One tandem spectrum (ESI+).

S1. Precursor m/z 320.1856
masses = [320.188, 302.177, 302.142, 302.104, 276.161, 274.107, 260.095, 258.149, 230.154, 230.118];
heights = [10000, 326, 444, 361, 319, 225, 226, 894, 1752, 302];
assignment = ["precursor", "", "", "", "", "", "", "C16H20NO2+", "C15H20NO+", "C14H16NO2+"]
ID: Composition C18H26NO4+; not identified further. Observed at 191 s.

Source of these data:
Source given for the study: environmental samples
Instrument: Q Exactive
Preparation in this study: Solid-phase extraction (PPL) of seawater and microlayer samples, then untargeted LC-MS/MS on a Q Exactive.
Extract: solid-phase extraction (PPL)
Material: total organic matter
Setting: seaspray mesocosm
Study: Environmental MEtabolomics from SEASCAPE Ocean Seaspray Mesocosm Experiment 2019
